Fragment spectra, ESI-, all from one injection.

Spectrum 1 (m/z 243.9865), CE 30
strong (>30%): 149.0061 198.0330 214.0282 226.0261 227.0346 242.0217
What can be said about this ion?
Unknown. RT 4.3 min.

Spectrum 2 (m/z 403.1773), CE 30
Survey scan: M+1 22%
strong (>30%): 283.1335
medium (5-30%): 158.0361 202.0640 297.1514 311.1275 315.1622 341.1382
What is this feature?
The ion is C22H27O7-. RT 4.5 min.
Peak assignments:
  341.1382 C20H21O5- loss of C2H6O2
  311.1275 C19H19O4- loss of C3H8O3
  283.1335 C18H19O3- loss of C4H8O4
  202.0640 C12H10O3-•
Ranked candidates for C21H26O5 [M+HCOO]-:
  0.12 Bisphenol A (2,3-dihydroxypropyl) glycidyl ether, CC(C)(c1ccc(OCC(O)CO)cc1)c1ccc(OCC2CO2)cc1
  0.88 other

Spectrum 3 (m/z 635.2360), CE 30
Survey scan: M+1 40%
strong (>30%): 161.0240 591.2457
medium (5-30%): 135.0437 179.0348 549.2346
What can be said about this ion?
C31H39O14-; most likely C31H40O14 as [M-H]-. No structure assigned. RT 4.6 min.
Peak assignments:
  591.2457 C30H39O12- loss of CO2
  549.2346 C28H37O11- loss of C3H2O3
  179.0348 C9H7O4-
  161.0240 C9H5O3-

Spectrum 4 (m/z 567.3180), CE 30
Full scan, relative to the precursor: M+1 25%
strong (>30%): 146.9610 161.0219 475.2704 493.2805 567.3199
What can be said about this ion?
The ion is C30H47O10-. RT 5.8 min.
Peak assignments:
  567.3199 C30H47O10- (precursor)
  493.2805 C27H41O8- loss of C3H6O2
  475.2704 C27H39O7- loss of C3H8O3

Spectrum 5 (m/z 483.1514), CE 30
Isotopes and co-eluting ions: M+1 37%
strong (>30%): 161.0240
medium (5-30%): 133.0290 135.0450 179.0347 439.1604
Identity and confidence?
C22H27O12-; most likely C22H28O12 as [M-H]-. No structure assigned. Likely class: Cinnamic acids and derivatives. RT 4.0 min.
Peak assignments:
  439.1604 C21H27O10- loss of CO2
  179.0347 C9H7O4-
  161.0240 C9H5O3-
  135.0450 C8H7O2-
  133.0290 C8H5O2-

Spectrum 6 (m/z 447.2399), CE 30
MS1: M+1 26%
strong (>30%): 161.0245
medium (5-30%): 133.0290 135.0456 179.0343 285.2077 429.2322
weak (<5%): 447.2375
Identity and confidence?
The ion is C25H35O7-. RT 5.6 min.
Peak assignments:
  447.2375 C25H35O7- (precursor)
  285.2077 C16H29O4- loss of C9H6O3
  179.0343 C9H7O4-
  161.0245 C9H5O3-
  135.0456 C8H7O2-
  133.0290 C8H5O2-

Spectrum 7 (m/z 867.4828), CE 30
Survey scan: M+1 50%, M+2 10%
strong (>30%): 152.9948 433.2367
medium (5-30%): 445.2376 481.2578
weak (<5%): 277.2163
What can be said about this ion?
The ion is C42H77O14P2-. Another ion of the same compound would help confirm this. RT 7.0 min.
Peak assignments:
  481.2578 C22H42O9P-
  277.2163 C18H29O2-

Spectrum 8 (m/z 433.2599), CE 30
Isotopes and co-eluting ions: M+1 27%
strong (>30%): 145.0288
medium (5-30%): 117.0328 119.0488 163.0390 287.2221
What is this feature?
C25H37O6-; most likely C25H38O6 as [M-H]-. No structure assigned. RT 5.8 min.
Peak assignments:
  287.2221 C16H31O4- loss of C9H6O2
  145.0288 C9H5O2-
Ranked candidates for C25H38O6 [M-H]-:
  0.04 O=C(O)CCCCCCCC(O)CCCCCCCOC(=O)C=Cc1ccc(O)cc1 (in silico)
  0.04 O=C(O)CCCCCCCCC(O)CCCCCCOC(=O)C=Cc1ccc(O)cc1 (in silico)
  0.03 O=C(O)CCCCCCCCC(CCCCCCO)OC(=O)C=Cc1ccc(O)cc1 (in silico)
  0.89 other

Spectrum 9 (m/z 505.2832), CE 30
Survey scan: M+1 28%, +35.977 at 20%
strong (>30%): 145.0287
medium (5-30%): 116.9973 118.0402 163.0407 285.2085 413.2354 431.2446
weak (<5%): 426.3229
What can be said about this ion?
The ion is C28H41O8-. RT 5.4 min.
Peak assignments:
  431.2446 C25H35O6- loss of C3H6O2
  163.0407 C9H7O3-
  145.0287 C9H5O2-

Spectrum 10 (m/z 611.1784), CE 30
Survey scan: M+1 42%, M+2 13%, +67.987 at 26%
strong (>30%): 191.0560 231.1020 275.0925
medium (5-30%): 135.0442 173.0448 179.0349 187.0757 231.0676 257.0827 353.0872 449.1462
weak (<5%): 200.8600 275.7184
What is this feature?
C31H31O13-; most likely C31H32O13 as [M-H]-. No structure assigned. Likely class: Organooxygen compounds. RT 4.0 min.
Peak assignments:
  449.1462 C22H25O10- loss of C9H6O3
  353.0872 C16H17O9-
  275.0925 C15H15O5-
  257.0827 C15H13O4-
  231.1020 C14H15O3-
  191.0560 C7H11O6-
  187.0757 C12H11O2-
  179.0349 C9H7O4-
  173.0448 C7H9O5-
  135.0442 C8H7O2-

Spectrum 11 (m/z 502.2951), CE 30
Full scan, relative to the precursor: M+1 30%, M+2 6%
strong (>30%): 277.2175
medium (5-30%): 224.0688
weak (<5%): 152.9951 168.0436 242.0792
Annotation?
C25H45NO7P-; most likely C25H46NO7P as [M-H]-. No structure assigned. Likely class: Glycerophospholipids. RT 6.7 min.
Peak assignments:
  277.2175 C18H29O2-
  224.0688 C7H15NO5P-
Ranked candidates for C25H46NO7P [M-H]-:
  0.43 CCC=CCC=CCC=CCCCCCCCC(=O)OCC(O)COP(=O)(O)OCCN(C)C
  0.57 other

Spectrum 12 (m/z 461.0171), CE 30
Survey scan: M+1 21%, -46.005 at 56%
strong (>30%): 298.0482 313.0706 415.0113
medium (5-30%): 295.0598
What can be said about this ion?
The ion is C18H14NaO11S-. Another ion of the same compound would help confirm this. RT 4.5 min.
Peak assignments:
  415.0113 C17H12NaO9S- loss of CH2O2
  298.0482 C16H10O6-•

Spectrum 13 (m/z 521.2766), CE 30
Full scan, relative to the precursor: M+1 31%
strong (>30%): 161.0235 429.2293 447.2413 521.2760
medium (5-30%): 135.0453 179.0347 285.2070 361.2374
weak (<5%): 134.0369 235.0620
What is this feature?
The ion is C28H41O9-. RT 5.3 min.
Peak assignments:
  521.2760 C28H41O9- (precursor)
  429.2293 C25H33O6- loss of C3H8O3
  361.2374 C22H33O4- loss of C6H8O5
  285.2070 C16H29O4-
  179.0347 C9H7O4-
  161.0235 C9H5O3-
  135.0453 C8H7O2-

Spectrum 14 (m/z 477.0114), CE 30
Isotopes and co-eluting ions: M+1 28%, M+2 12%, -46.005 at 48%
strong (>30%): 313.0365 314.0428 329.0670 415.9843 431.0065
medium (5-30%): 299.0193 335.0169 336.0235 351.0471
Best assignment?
The ion is C18H14NaO12S-. Another ion of the same compound would help confirm this. RT 4.2 min.
Peak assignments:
  431.0065 C17H12NaO10S- loss of CH2O2
  351.0471 C17H12NaO7- loss of CH2O5S
  329.0670 C17H13O7- loss of CHNaO5S
  314.0428 C16H10O7-•
  313.0365 C16H9O7- loss of C2H5NaO5S

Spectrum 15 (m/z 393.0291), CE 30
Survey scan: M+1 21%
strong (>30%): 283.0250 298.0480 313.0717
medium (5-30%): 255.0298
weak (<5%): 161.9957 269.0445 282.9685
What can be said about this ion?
C17H13O9S-; most likely C17H14O9S as [M-H]-. No structure assigned. RT 4.6 min.
Peak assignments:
  313.0717 C17H13O6- loss of SO3
  298.0480 C16H10O6-•

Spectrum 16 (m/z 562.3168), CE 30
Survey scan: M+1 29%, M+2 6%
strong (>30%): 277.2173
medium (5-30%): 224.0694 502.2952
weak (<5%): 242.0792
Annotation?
lysophosphatidylcholine; LPC 18:3; C26H48NO7P; [M+HCOO]-. RT 6.8 min.
Peak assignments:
  502.2952 C25H45NO7P- loss of C2H4O2
  277.2173 C18H29O2-
  224.0694 C7H15NO5P-

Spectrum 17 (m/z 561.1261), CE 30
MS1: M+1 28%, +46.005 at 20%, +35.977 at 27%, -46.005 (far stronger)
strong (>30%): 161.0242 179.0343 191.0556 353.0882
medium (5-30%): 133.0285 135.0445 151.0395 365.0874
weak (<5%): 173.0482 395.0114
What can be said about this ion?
The ion is C26H25O14-. RT 4.1 min.
Peak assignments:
  365.0874 C17H17O9- loss of C9H8O5
  353.0882 C16H17O9-
  191.0556 C7H11O6-
  179.0343 C9H7O4-
  161.0242 C9H5O3-
  151.0395 C8H7O3-
  135.0445 C8H7O2-
  133.0285 C8H5O2-

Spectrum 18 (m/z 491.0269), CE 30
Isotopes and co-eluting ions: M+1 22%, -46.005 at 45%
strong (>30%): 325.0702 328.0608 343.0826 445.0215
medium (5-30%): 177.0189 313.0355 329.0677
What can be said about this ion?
The ion is C19H16NaO12S-. Another ion of the same compound would help confirm this. RT 4.4 min.
Peak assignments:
  445.0215 C18H14NaO10S- loss of CH2O2
  343.0826 C18H15O7- loss of CHNaO5S
  329.0677 C17H13O7- loss of C2H3NaO5S
  325.0702 C16H14NaO6- loss of C3H2O6S
  177.0189 C9H5O4-

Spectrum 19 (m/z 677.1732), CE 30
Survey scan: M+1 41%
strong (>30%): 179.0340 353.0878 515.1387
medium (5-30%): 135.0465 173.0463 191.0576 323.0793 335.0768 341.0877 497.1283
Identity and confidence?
C31H33O17-; most likely C31H34O17 as [M-H]-. No structure assigned. RT 3.7 min.
Peak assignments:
  515.1387 C22H27O14- loss of C9H6O3
  497.1283 C22H25O13- loss of C9H8O4
  353.0878 C16H17O9-
  341.0877 C15H17O9-
  335.0768 C16H15O8-
  179.0340 C9H7O4-
  173.0463 C7H9O5-
Ranked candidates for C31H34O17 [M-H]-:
  0.16 O=C(C=Cc1ccc(O)c(O)c1)OC1CC(O)(C(=O)O)CC(O)C1OC(=O)C=Cc1ccc(OC2OC(CO)C(O)C(O)C2O)c(O)c1
  0.04 O=C(C=Cc1ccc(OC2OC(CO)C(O)C(O)C2O)c(O)c1)OC1CC(OC(=O)C=Cc2ccc(O)c(O)c2)(C(=O)O)CC(O)C1O
  0.80 other

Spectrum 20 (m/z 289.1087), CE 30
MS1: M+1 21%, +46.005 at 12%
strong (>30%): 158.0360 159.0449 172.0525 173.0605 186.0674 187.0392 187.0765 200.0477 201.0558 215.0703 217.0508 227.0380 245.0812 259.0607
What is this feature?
The ion is C16H17O5-. RT 4.2 min.
Peak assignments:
  259.0607 C14H11O5- loss of C2H6
  245.0812 C14H13O4- loss of C2H4O
  217.0508 C12H9O4- loss of C4H8O
  215.0703 C13H11O3- loss of C3H6O2
  201.0558 C12H9O3- loss of C4H8O2
  200.0477 C12H8O3-•
  187.0765 C12H11O2- loss of C4H6O3
  187.0392 C11H7O3- loss of C5H10O2
  173.0605 C11H9O2- loss of C5H8O3
  172.0525 C11H8O2-•
  159.0449 C10H7O2- loss of C6H10O3

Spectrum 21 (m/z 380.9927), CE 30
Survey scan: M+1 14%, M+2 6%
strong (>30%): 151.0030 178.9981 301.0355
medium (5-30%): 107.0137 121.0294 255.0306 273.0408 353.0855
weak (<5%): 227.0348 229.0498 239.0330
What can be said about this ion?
The ion is C15H9O10S-. RT 3.8 min.
Peak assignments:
  301.0355 C15H9O7- loss of SO3
  273.0408 C14H9O6- loss of CO4S
  227.0348 C13H7O4- loss of C2H2O6S
  121.0294 C7H5O2-

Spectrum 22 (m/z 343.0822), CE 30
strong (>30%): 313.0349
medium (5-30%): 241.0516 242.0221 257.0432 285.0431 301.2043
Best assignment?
C18H15O7-; most likely C18H16O7 as [M-H]-. No structure assigned. RT 4.4 min.
Peak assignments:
  313.0349 C16H9O7- loss of C2H6
  241.0516 C14H9O4- loss of C4H6O3
Ranked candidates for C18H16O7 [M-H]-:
  0.33 Pachypodol, COc1cc(O)c2c(=O)c(OC)c(-c3ccc(O)c(OC)c3)oc2c1
  0.67 other

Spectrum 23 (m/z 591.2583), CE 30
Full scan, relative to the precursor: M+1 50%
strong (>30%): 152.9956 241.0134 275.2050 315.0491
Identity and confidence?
The ion is C27H44O12P-. Likely class: Glycerophospholipids. RT 6.0 min.
Peak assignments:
  315.0491 C9H16O10P-
  152.9956 C3H6O5P-

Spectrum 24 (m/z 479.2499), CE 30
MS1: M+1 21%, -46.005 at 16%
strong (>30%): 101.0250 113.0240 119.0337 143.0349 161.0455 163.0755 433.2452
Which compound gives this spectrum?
The ion is C22H39O11-. RT 4.1 min.
Peak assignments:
  433.2452 C21H37O9- loss of CH2O2
  163.0755 C10H11O2-
  161.0455 C6H9O5-
  143.0349 C6H7O4-
  113.0240 C5H5O3-
  101.0250 C4H5O3-

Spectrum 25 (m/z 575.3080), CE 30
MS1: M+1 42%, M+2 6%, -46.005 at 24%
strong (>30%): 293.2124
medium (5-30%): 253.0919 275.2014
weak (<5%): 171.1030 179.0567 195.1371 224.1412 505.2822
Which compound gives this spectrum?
The ion is C28H47O12-. RT 5.4 min.
Peak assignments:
  293.2124 C18H29O3-
  275.2014 C18H27O2-
  253.0919 C9H17O8-

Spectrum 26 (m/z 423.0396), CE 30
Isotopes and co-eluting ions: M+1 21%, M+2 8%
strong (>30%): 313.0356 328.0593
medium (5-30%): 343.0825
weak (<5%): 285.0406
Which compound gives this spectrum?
C18H15O10S-; most likely C18H16O10S as [M-H]-. No structure assigned. Likely class: Flavonoids. RT 4.5 min.
Peak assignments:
  343.0825 C18H15O7- loss of SO3
  328.0593 C17H12O7-•
  313.0356 C16H9O7- loss of C2H6O3S
Ranked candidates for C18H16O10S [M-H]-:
  0.06 Mikanin 3-O-sulfate, COc1ccc(-c2oc3cc(OC)c(OC)c(O)c3c(=O)c2OS(=O)(=O)O)cc1
  0.04 Quercetin 7,3',4'-trimethyl ether 3-sulfate, COc1cc(O)c2c(=O)c(OS(=O)(=O)O)c(-c3ccc(OC)c(OC)c3)oc2c1
  0.04 COc1ccc(-c2oc3cc(OS(=O)(=O)O)c(OC)c(O)c3c(=O)c2OC)cc1 (in silico)
  0.86 other

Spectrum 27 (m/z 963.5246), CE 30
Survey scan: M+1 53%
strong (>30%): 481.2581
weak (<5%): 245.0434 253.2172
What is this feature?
The ion is C44H85O18P2-. Another ion of the same compound would help confirm this. RT 7.1 min.
Peak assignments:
  245.0434 C6H14O8P-

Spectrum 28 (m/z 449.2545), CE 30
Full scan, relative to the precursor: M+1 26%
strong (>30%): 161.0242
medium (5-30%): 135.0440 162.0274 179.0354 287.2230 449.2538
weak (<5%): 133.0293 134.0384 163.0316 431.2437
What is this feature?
C25H37O7-; most likely C25H38O7 as [M-H]-. No structure assigned. RT 5.5 min.
Peak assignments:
  449.2538 C25H37O7- (precursor)
  431.2437 C25H35O6- loss of H2O
  287.2230 C16H31O4- loss of C9H6O3
  179.0354 C9H7O4-
  161.0242 C9H5O3-
  133.0293 C8H5O2-

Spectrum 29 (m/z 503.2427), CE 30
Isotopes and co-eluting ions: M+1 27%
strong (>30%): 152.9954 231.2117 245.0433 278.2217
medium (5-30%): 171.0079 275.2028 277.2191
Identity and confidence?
Fragments are those of a lysophosphatidylglycerol. Mass fits LPG 18:4, C24H41O9P, as [M-H]-. Double-bond position and branching are not determined. RT 6.5 min.
Peak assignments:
  275.2028 C18H27O2-
  245.0433 C6H14O8P-
  231.2117 C17H27-
  152.9954 C3H6O5P-

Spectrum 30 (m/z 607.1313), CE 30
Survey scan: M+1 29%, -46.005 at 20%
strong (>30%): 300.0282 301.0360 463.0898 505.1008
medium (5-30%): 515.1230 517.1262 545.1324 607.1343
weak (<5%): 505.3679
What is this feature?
The ion is C27H27O16-. RT 3.9 min.
Peak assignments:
  607.1343 C27H27O16- (precursor)
  463.0898 C21H19O12- loss of C6H8O4
  301.0360 C15H9O7-
  300.0282 C15H8O7-•

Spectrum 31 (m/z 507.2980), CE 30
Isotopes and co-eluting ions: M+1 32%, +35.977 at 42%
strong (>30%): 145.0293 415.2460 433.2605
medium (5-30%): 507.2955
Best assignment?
The ion is C28H43O8-. RT 5.5 min.
Peak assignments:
  507.2955 C28H43O8- (precursor)
  433.2605 C25H37O6- loss of C3H6O2
  145.0293 C9H5O2-

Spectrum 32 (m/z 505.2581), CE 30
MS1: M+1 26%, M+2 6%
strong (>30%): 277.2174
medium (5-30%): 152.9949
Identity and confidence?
Level 3: LPG 18:3 | C24H43O9P | [M-H]-. The chain is known only by its carbons and double bonds. RT 6.6 min.
Peak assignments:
  277.2174 C18H29O2-
  152.9949 C3H6O5P-

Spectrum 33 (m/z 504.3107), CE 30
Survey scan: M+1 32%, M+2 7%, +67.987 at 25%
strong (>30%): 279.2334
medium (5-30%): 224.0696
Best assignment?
C25H47NO7P-; most likely C25H48NO7P as [M-H]-. No structure assigned. RT 7.0 min.
Peak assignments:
  279.2334 C18H31O2-
  224.0696 C7H15NO5P-
Ranked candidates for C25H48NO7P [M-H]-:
  0.13 CCCCCC=CCC=CCCCCCCCC(=O)OCC(O)COP(=O)(O)OCCN(C)C (in silico)
  0.13 CCCCCC=CCC=CCCCCCCCC(=O)OC(CO)COP(=O)(O)OCCN(C)C
  0.74 other

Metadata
Species: Ipomoea batatas
Acquired on: Shimadzu LCMS-9030
Sample metadata: method: reversed-phase C18, negative mode, Shimadzu LCMS-9030 qTOF; material: leaves; extract: 80% methanol; strain: Atacama; chromatography: Reversed phase; Shim pack Velox C18 (100 x 2.1 mm, 2.7 um)
Data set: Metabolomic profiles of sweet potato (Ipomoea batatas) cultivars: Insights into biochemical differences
